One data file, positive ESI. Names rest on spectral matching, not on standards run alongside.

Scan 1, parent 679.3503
573.2853:100% C39H40FNS+•
661.3390:61% C41H46FN4OS+
607.2915:52%
574.2885:43%
593.3120:41% C37H42FN4S+
649.3029:41% C39H42FN4O2S+
679.3490:39% precursor
563.2997:35% C38H43O2S+
662.3409:29%
575.2986:21% C39H43O2S+
531.2381:20% C36H34FNS+•
503.2424:19%
594.3162:19%
608.2948:18%
Interpretation: Ion C41H48FN4O2S+; neutral C41H47FN4O2S, RDBE 20; structure open. Retention 375 s.

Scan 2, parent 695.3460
695.3449:100% precursor
608.3352:89%
677.3344:37% C40H45N4O6+
609.3380:33%
678.3372:19%
649.3033:17% C38H41N4O6+
693.1169:13%
635.3253:10%
617.3115:10% C38H41N4O4+
616.2682:9% C39H38NO6+
493.2576:9% C30H37O6+
579.2957:9% C35H39N4O4+
666.3049:9% C38H42N4O7+•
588.2728:8%
Interpretation: C40H47N4O7+; most likely C40H46N4O7 as [M+H]+. No structure assigned. Retention 375 s.

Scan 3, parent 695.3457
695.3450:100% precursor
677.3351:95% C40H45N4O6+
608.3362:46% C39H46NO5+
678.3392:44%
693.1174:27%
617.3155:19%
609.3386:18%
588.2744:18% C38H38NO5+
616.2721:16%
589.2786:16%
311.2851:13%
679.3421:13%
645.3078:12% C39H41N4O5+
649.3038:12%
Interpretation: C40H47N4O7+; most likely C40H46N4O7 as [M+H]+. No structure assigned. Retention 377 s.

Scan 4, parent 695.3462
677.3357:100% C40H45N4O6+
695.3450:90% precursor
678.3380:46%
693.1183:29%
617.3097:20% C35H43N3O7+•
588.2724:18%
616.2681:16% C39H38NO6+
311.2835:14%
666.3080:13%
589.2769:12% C33H39N3O7+•
645.3067:12% C39H41N4O5+
551.2266:9%
679.3485:7%
653.2977:7% C37H41N4O7+
Interpretation: C40H47N4O7+; most likely C40H46N4O7 as [M+H]+. No structure assigned. Retention 379 s.

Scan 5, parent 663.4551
495.2638:100%
551.3281:69% C34H48O4P+
607.3934:40% C38H56O4P+
496.2664:40%
439.1986:38%
552.3306:26%
608.3965:18%
663.4564:15% precursor
661.5391:10%
440.2004:9%
660.5515:9%
661.4659:7%
497.2711:7%
609.3975:5%
Interpretation: [M+H]+, C42H63O4P, CC(C)(C)c1ccc(OP(=O)(Oc2ccc(C(C)(C)C)cc2C(C)(C)C)Oc2ccc(C(C)(C)C)cc2C(C)(C)C)c(C(C)(C)C)c1, Tris(2,4-di-tert-butylphenyl)phosphate [level 2] Regioisomers cannot be ruled out by MS2. Retention 477 s.

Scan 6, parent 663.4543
495.2630:100%
551.3271:64% C34H48O4P+
607.3901:40% C38H56O4P+
439.1967:35%
496.2675:29%
552.3293:25%
608.3940:12%
663.4570:11% precursor
440.2031:7%
661.5380:6%
660.5396:6%
497.2720:5%
383.1387:4%
650.5491:4%
Interpretation: Neutral formula C42H63O4P ([M+H]+); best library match Tris(2,4-di-tert-butylphenyl)phosphate, SMILES CC(C)(C)c1ccc(OP(=O)(Oc2ccc(C(C)(C)C)cc2C(C)(C)C)Oc2ccc(C(C)(C)C)cc2C(C)(C)C)c(C(C)(C)C)c1. A positional isomer or stereoisomer could give the same spectrum. Retention 479 s.

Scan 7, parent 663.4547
495.2634:100%
551.3275:63% C34H48O4P+
607.3894:39% C38H56O4P+
496.2668:35%
439.1995:33%
552.3314:27%
608.3941:13%
663.4575:11% precursor
440.2032:10%
383.1324:5%
661.5417:5%
497.2705:5%
609.4014:4%
553.3265:4%
Interpretation: Level 2: Tris(2,4-di-tert-butylphenyl)phosphate | C42H63O4P | [M+H]+ | CC(C)(C)c1ccc(OP(=O)(Oc2ccc(C(C)(C)C)cc2C(C)(C)C)Oc2ccc(C(C)(C)C)cc2C(C)(C)C)c(C(C)(C)C)c1. Retention 480 s.

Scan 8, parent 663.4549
495.2626:100%
551.3269:55% C34H48O4P+
496.2658:32%
439.1992:31%
607.3903:26% C38H56O4P+
552.3302:25%
608.3951:14%
383.1346:10%
440.2030:10%
663.4526:9% precursor
497.2676:5%
609.4013:4%
553.3322:3%
660.5507:3%
Interpretation: Level 2: Tris(2,4-di-tert-butylphenyl)phosphate | C42H63O4P | [M+H]+ | CC(C)(C)c1ccc(OP(=O)(Oc2ccc(C(C)(C)C)cc2C(C)(C)C)Oc2ccc(C(C)(C)C)cc2C(C)(C)C)c(C(C)(C)C)c1 Stereochemistry is not determined. Retention 482 s.

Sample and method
Species: Moorena bouillonii
Mass spectrometer: impact HD
Study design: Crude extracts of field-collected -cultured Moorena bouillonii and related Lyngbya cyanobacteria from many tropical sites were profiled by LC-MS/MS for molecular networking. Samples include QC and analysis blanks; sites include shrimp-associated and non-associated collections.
Run details: material: cyanobacterial biomass; shrimp association: shrimp; latitude and longitude as deposited: 15.16 N, 145.70 E; extract: dichloromethane-methanol (2:1); setting: Saipan
Project: Moorena bouillonii extracts
